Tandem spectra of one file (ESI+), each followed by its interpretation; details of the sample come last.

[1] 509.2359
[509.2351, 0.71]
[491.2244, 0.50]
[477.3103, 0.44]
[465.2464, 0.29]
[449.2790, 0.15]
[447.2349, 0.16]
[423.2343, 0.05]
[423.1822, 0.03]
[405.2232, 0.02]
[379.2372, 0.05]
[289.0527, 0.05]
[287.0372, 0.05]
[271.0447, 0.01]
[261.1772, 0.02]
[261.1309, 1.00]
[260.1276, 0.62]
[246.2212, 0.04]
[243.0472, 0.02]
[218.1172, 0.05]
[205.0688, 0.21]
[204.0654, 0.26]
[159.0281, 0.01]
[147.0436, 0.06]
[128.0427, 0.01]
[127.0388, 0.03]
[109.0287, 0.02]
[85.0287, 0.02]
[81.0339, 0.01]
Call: C24H38NaO10+; most likely C24H38O10 as [M+Na]+. No structure assigned. tR 6.1 min.
Peak assignments: 509.2351: C24H38NaO10+ precursor; 491.2244: C24H36NaO9+; 465.2464: C23H38NaO8+; 447.2349: C23H36NaO7+; 423.2343: C21H36NaO7+; 289.0527: C9H14NaO9+; 287.0372: C9H12NaO9+; 261.1309: C10H22NaO6+; 205.0688: C6H14NaO6+; 147.0436: C9H7O2+

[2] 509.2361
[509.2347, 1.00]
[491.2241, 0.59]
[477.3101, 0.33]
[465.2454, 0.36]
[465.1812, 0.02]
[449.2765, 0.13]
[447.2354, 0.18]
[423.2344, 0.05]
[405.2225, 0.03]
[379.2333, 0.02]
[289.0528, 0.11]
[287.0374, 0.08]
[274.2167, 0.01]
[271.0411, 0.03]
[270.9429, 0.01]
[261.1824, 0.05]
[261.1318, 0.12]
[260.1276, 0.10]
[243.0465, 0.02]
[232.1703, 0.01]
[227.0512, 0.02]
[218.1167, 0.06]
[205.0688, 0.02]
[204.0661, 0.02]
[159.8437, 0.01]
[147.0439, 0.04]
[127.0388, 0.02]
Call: C24H38NaO10+; most likely C24H38O10 as [M+Na]+. No structure assigned. tR 6.1 min.
Peak assignments: 509.2347: C24H38NaO10+ precursor; 491.2241: C24H36NaO9+; 465.2454: C23H38NaO8+; 447.2354: C23H36NaO7+; 423.2344: C21H36NaO7+; 289.0528: C9H14NaO9+; 287.0374: C9H12NaO9+; 261.1824: C15H26NaO2+; 261.1318: C10H22NaO6+; 147.0439: C9H7O2+

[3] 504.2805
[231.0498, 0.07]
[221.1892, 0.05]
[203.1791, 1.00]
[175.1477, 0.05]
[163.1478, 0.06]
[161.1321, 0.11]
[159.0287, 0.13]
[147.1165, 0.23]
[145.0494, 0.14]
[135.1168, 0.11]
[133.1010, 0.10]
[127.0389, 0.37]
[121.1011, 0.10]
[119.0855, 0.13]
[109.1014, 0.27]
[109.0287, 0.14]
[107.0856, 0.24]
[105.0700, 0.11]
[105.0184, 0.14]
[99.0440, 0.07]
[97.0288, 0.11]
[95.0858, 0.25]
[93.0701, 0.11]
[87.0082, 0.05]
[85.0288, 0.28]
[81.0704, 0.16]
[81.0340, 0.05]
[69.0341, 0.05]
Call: C24H42NO10+; most likely C24H38O10 as [M+NH4]+. No structure assigned. tR 6.1 min.
Peak assignments: 231.0498: C9H11O7+; 203.1791: C15H23+; 175.1477: C13H19+; 163.1478: C12H19+; 161.1321: C12H17+; 159.0287: C6H7O5+; 147.1165: C11H15+; 145.0494: C6H9O4+; 135.1168: C10H15+; 133.1010: C10H13+; 127.0389: C6H7O3+; 121.1011: C9H13+; 119.0855: C9H11+; 109.1014: C8H13+; 109.0287: C6H5O2+; 107.0856: C8H11+; 105.0700: C8H9+; 105.0184: C3H5O4+; 99.0440: C5H7O2+; 97.0288: C5H5O2+; 95.0858: C7H11+; 93.0701: C7H9+; 87.0082: C3H3O3+; 85.0288: C4H5O2+; 81.0704: C6H9+; 81.0340: C5H5O+; 69.0341: C4H5O+

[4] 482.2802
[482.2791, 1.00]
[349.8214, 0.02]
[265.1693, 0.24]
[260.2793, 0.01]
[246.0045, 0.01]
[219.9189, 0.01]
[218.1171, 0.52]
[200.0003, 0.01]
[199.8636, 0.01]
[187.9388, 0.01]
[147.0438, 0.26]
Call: Unknown. tR 6.1 min.

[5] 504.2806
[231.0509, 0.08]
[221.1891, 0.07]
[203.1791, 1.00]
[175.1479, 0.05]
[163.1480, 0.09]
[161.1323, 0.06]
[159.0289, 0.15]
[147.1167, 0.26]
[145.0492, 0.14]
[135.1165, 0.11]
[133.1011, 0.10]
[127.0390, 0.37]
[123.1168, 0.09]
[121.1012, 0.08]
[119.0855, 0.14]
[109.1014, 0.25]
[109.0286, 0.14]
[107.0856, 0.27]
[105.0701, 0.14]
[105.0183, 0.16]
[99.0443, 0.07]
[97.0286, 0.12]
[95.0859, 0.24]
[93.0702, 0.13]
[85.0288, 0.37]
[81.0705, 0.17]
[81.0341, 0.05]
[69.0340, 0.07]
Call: C24H42NO10+; most likely C24H38O10 as [M+NH4]+. No structure assigned. tR 6.1 min.
Peak assignments: 231.0509: C9H11O7+; 203.1791: C15H23+; 175.1479: C13H19+; 163.1480: C12H19+; 161.1323: C12H17+; 159.0289: C6H7O5+; 147.1167: C11H15+; 145.0492: C6H9O4+; 135.1165: C10H15+; 133.1011: C10H13+; 127.0390: C6H7O3+; 123.1168: C9H15+; 121.1012: C9H13+; 119.0855: C9H11+; 109.1014: C8H13+; 109.0286: C6H5O2+; 107.0856: C8H11+; 105.0701: C8H9+; 105.0183: C3H5O4+; 99.0443: C5H7O2+; 97.0286: C5H5O2+; 95.0859: C7H11+; 93.0702: C7H9+; 85.0288: C4H5O2+; 81.0705: C6H9+; 81.0341: C5H5O+; 69.0340: C4H5O+

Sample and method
Source: Citrus limonia
Acquired on: Orbitrap Fusion
Setting: botanical garden, adult live plants
Material: stem
Dataset: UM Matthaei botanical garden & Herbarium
Tags: Plant peptides
